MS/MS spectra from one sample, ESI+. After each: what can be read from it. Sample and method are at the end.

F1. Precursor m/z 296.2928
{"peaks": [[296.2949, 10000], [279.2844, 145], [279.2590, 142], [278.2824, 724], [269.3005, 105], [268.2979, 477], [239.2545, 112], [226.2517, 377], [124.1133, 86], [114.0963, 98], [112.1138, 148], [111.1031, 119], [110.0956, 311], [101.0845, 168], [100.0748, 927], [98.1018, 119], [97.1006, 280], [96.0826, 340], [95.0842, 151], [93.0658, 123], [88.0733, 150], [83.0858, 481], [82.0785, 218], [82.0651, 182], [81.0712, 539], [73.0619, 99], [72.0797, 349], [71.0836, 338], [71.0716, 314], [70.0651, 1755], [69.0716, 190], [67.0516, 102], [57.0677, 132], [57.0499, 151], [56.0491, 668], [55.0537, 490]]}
Likely formula C19H37NO ([M+H]+, ion C19H38NO+). Confidence 0.75. Observed at 189 s.
Annotated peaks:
- 55.0537: C4H7+
- 56.0491: C3H6N+
- 70.0651: C4H8N+
- 72.0797: C4H10N+
- 81.0712: C6H9+
- 82.0651: C5H8N+
- 83.0858: C6H11+
- 95.0842: C7H11+
- 97.1006: C7H13+
- 100.0748: C5H10NO+
- 110.0956: C7H12N+
- 124.1133: C8H14N+
- 226.2517: C15H32N+ loss of C4H6O
- 268.2979: C18H38N+ loss of CO
- 278.2824: C19H36N+ loss of H2O
- 296.2949: precursor

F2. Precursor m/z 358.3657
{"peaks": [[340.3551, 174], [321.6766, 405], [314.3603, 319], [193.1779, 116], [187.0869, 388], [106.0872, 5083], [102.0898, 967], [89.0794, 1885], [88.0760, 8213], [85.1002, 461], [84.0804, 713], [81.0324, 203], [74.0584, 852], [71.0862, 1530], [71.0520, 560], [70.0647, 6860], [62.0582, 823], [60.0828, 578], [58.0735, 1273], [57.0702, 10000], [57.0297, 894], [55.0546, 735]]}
The ion is C22H48NO2+. Confidence 1.00. Observed at 173 s.
Annotated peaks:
- 55.0546: C4H7+
- 57.0702: C4H9+
- 71.0862: C5H11+
- 85.1002: C6H13+

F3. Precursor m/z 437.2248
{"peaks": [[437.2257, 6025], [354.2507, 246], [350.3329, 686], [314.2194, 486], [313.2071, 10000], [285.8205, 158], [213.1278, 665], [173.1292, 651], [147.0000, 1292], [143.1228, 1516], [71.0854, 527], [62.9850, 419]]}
Unassigned. Observed at 173 s.

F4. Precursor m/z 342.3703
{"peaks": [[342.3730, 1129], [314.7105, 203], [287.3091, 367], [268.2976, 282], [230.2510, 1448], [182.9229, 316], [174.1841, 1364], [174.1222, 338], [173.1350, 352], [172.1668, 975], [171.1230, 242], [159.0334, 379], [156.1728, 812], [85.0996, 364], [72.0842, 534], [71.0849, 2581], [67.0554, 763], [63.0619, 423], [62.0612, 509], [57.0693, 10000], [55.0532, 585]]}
Likely formula C22H47NO ([M+H]+, ion C22H48NO+). Confidence 0.94. Observed at 175 s.
Annotated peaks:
- 55.0532: C4H7+
- 57.0693: C4H9+
- 62.0612: C2H8NO+
- 67.0554: C5H7+
- 71.0849: C5H11+
- 156.1728: C10H22N+
- 174.1841: C10H24NO+
- 342.3730: precursor
Possible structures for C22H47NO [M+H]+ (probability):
- 0.11 CCCCCCCCCCCCN(CCO)CCCCCCCC (in silico)
- 0.89 none of these

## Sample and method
Species: Antarctic bacteria
Acquired on: Agilent QTOF
Sample metadata: medium: YES; treatment: sodium nitroprusside (SNP)
Data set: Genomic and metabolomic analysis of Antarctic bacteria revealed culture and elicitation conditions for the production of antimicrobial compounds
